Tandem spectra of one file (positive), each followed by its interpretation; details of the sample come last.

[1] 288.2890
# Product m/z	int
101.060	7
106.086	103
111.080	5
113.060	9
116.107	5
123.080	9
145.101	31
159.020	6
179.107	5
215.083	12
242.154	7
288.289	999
The ion is C17H38NO2+. Estimated probability 0.98. RT 5.7 min.
Assigned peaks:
101.060: C5H9O2+
111.080: C7H11O+
288.289: precursor

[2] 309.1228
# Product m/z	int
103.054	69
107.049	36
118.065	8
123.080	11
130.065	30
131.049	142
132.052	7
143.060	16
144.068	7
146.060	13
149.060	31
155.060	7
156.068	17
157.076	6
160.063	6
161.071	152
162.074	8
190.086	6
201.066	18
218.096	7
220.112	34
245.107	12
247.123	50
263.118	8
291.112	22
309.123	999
C18H17N2O3+; most likely C18H16N2O3 as [M+H]+. No structure assigned. Estimated probability 0.90. RT 4.9 min.
Assigned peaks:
103.054: C8H7+
107.049: C7H7O+
118.065: C8H8N+
123.080: C8H11O+
130.065: C9H8N+
131.049: C9H7O+
143.060: C9H7N2+
146.060: C9H8NO+
149.060: C9H9O2+
155.060: C10H7N2+
156.068: C10H8N2+•
161.071: C9H9N2O+
190.086: C11H12NO2+
201.066: C11H9N2O2+
218.096: C16H12N+ (C2H5NO3 lost)
220.112: C16H14N+ (C2H3NO3 lost)
245.107: C17H13N2+ (CH2O2 + H2O lost)
247.123: C17H15N2+ (CH2O3 lost)
263.118: C17H15N2O+ (CH2O2 lost)
291.112: C18H15N2O2+ (H2O lost)
309.123: precursor

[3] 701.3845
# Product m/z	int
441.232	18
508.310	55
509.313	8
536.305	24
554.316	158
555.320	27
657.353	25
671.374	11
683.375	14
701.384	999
C33H54N6NaO9+; most likely C33H54N6O9 as [M+Na]+. No structure assigned. Estimated probability 0.93. RT 4.5 min.
Assigned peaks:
508.310: C23H43N5NaO6+
536.305: C24H43N5NaO7+
671.374: C32H52N6NaO8+ (CH2O lost)
683.375: C33H52N6NaO8+ (H2O lost)
701.384: precursor

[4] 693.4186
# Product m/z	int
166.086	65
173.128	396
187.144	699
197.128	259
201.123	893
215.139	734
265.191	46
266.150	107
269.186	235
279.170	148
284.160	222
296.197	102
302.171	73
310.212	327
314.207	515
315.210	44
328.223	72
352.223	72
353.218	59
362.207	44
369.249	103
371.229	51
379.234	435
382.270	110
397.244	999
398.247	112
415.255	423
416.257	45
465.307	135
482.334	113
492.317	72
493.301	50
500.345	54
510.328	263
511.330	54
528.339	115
C34H57N6O9+; most likely C34H56N6O9 as [M+H]+. No structure assigned. Estimated probability 0.98. RT 4.7 min.
Assigned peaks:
166.086: C9H12NO2+
173.128: C8H17N2O2+
187.144: C9H19N2O2+
197.128: C10H17N2O2+
201.123: C9H17N2O3+
215.139: C10H19N2O3+
265.191: C15H25N2O2+
266.150: C13H20N3O3+
269.186: C14H25N2O3+
279.170: C15H23N2O3+
284.160: C13H22N3O4+
296.197: C15H26N3O3+
302.171: C13H24N3O5+
310.212: C16H28N3O3+
314.207: C15H28N3O4+
328.223: C16H30N3O4+
352.223: C18H30N3O4+
362.207: C19H28N3O4+
382.270: C20H36N3O4+
415.255: C19H35N4O6+
493.301: C25H41N4O6+
500.345: C24H46N5O6+
510.328: C25H44N5O6+
528.339: C25H46N5O7+

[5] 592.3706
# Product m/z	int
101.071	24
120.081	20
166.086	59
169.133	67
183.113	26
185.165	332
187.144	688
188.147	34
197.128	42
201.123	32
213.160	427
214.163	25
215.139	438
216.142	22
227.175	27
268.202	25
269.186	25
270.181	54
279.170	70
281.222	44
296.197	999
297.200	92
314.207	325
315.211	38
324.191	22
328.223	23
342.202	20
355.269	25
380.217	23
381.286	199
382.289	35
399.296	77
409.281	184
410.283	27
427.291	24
C30H50N5O7+; most likely C30H49N5O7 as [M+H]+. No structure assigned. Estimated probability 1.00. RT 4.5 min.
Assigned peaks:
166.086: C9H12NO2+
169.133: C9H17N2O+
185.165: C10H21N2O+
187.144: C9H19N2O2+
197.128: C10H17N2O2+
213.160: C11H21N2O2+
215.139: C10H19N2O3+
270.181: C13H24N3O3+
279.170: C15H23N2O3+
281.222: C16H29N2O2+
296.197: C15H26N3O3+
314.207: C15H28N3O4+
399.296: C20H39N4O4+
409.281: C21H37N4O4+

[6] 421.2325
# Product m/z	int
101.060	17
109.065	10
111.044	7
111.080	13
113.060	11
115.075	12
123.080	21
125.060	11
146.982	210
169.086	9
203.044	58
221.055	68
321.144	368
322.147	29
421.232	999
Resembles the [M+Na]+ spectrum of a known compound (CCCCOCCOP(=O)(OCCOCCCC)OCCOCCC(C)O, m/z 437.2275); the precursor differs by -O. So [M+Na]+ of C18H39O7P. The scaffold is a hypothesis. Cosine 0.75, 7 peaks. RT 7.5 min.
Assigned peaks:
123.080: C8H11O+
146.982: C2H5NaO4P+
203.044: C6H13NaO4P+
221.055: C6H15NaO5P+
321.144: C12H27NaO6P+
421.232: precursor

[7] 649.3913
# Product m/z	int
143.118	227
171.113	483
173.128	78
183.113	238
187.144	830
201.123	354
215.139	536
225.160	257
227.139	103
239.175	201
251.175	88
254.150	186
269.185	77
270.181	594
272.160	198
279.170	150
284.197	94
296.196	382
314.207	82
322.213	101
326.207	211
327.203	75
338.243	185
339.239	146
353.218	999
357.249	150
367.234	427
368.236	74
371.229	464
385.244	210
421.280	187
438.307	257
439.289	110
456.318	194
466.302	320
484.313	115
C32H53N6O8+; most likely C32H52N6O8 as [M+H]+. No structure assigned. Estimated probability 0.99. RT 4.4 min.
Assigned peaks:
143.118: C7H15N2O+
171.113: C8H15N2O2+
173.128: C8H17N2O2+
183.113: C9H15N2O2+
187.144: C9H19N2O2+
201.123: C9H17N2O3+
215.139: C10H19N2O3+
225.160: C12H21N2O2+
227.139: C11H19N2O3+
239.175: C13H23N2O2+
251.175: C14H23N2O2+
254.150: C12H20N3O3+
269.185: C14H25N2O3+
270.181: C13H24N3O3+
272.160: C12H22N3O4+
279.170: C15H23N2O3+
284.197: C14H26N3O3+
296.196: C15H26N3O3+
314.207: C15H28N3O4+
322.213: C17H28N3O3+
326.207: C16H28N3O4+
338.243: C18H32N3O3+
357.249: C17H33N4O4+
371.229: C17H31N4O5+
385.244: C18H33N4O5+
439.289: C17H39N6O7+
456.318: C22H42N5O5+
466.302: C23H40N5O5+
484.313: C23H42N5O6+

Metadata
Organism or sample type: Streptomyces sp.
Acquired on: Q Exactive
Material: culture extract
Extract: methanol
Time: 14 days
Medium: ISP-2 agar
Method: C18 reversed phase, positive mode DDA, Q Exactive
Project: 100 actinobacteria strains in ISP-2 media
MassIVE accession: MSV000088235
